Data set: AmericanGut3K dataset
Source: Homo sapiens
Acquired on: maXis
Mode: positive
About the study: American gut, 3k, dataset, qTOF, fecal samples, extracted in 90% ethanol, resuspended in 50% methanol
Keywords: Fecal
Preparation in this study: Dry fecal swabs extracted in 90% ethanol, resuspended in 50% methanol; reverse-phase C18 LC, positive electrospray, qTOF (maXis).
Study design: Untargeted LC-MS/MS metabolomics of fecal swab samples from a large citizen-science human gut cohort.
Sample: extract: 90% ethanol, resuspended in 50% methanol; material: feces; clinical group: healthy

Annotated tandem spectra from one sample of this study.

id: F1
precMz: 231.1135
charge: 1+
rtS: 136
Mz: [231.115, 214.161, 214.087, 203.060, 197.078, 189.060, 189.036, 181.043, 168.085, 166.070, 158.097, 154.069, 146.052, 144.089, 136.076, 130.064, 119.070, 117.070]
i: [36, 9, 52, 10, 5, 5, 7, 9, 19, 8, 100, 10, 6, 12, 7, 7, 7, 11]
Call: C13H15N2O2+; most likely C13H14N2O2 as [M+H]+. No structure assigned. Confidence 0.91.
Fragment ions: m/z 231.115 precursor; m/z 214.087 C13H12NO2+ (NH3 lost); m/z 158.097 C11H12N+ (C2H3NO2 lost); m/z 136.076 C8H10NO+ (C5H5NO lost); m/z 117.070 C9H9+
Candidates for C13H14N2O2 [M+H]+, with the chance of each: Tetrahydroharman-3-carboxylic acid, CC1NC(C(=O)O)Cc2c1[nH]c1ccccc21, p=0.37; other, p=0.63

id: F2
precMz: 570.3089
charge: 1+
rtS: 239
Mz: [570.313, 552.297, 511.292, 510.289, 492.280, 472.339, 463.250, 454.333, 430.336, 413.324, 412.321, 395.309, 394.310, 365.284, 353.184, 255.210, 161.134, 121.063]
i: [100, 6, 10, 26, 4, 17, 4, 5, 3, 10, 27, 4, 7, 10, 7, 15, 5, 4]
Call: C29H48NO8S+; most likely C29H47NO8S as [M+H]+. No structure assigned. Likely class: Steroids and steroid derivatives. Confidence 0.91.
Fragment ions: m/z 570.313 precursor; m/z 510.289 C27H44NO6S+ (C2H4O2 lost); m/z 492.280 C27H42NO5S+ (C2H6O3 lost); m/z 454.333 C26H46O6+•; m/z 412.321 C27H42NO2+; m/z 365.284 C26H37O+; m/z 353.184 C18H27NO6+•; m/z 161.134 C12H17+

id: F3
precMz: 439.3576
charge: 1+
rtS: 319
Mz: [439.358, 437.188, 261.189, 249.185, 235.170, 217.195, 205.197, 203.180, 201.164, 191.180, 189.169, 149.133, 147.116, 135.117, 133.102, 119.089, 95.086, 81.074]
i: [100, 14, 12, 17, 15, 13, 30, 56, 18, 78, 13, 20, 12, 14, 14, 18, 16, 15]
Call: Composition C30H47O2+; not identified further. Likely class: Prenol lipids. Confidence 1.00.
Fragment ions: m/z 439.358 precursor; m/z 249.185 C16H25O2+; m/z 235.170 C15H23O2+; m/z 217.195 C16H25+; m/z 205.197 C15H25+; m/z 203.180 C15H23+; m/z 201.164 C15H21+; m/z 191.180 C14H23+; m/z 149.133 C11H17+; m/z 135.117 C10H15+; m/z 95.086 C7H11+

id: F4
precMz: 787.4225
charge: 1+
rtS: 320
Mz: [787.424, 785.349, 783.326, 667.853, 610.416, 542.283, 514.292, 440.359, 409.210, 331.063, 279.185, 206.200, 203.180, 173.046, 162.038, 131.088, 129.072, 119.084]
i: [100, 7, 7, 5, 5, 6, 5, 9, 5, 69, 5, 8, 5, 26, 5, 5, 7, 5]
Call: Composition C41H64NaO13+; not identified further. Confidence 0.94.
Fragment ions: m/z 787.424 precursor; m/z 409.210 C18H33O10+; m/z 331.063 C20H11O5+; m/z 203.180 C15H23+; m/z 173.046 C7H9O5+; m/z 129.072 C10H9+
Candidates for C41H64O13 [M+Na]+, with the chance of each: Momordin Ic, CC1(C)CCC2(C(=O)O)CCC3(C)C(=CCC4C5(C)CCC(OC6OC(C(=O)O)C(O)C(OC7OCC(O)C(O)C7O)C6O)C(C)(C)C5CCC43C)C2C1, p=0.32; Narcissiflorine, CC1(C)CCC2(C(=O)O)CCC3(C)C(=CCC4C5(C)CCC(OC6OC(C(=O)O)C(OC7OC(CO)C(O)C7O)C(O)C6O)C(C)(C)C5CCC43C)C2C1, p=0.06; CC1(C)CCC2(C(=O)O)CCC3(C)C(=CCC4C5(C)CCC(OC6OC(C(=O)O)C(O)C(O)C6OC6OCC(O)C(O)C6O)C(C)(C)C5CCC43C)C2C1, p=0.04; Scoparianoside C, CC1(C)CCC2(C(=O)O)CCC3(C)C(=C2C1)CCC1C2(C)CCC(OC4OC(C(=O)O)C(O)C(OC5OCC(O)C(O)C5O)C4O)C(C)(C)C2CCC13C, p=0.03; other, p=0.55

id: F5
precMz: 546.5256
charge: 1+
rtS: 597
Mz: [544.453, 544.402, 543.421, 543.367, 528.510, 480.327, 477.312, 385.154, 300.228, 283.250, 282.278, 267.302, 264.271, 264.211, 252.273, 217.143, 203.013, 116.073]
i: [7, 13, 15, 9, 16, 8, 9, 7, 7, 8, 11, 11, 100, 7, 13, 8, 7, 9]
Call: Composition C36H68NO2+; not identified further. Likely class: Sphingolipids. Confidence 0.96.
Fragment ions: m/z 264.271 C18H34N+
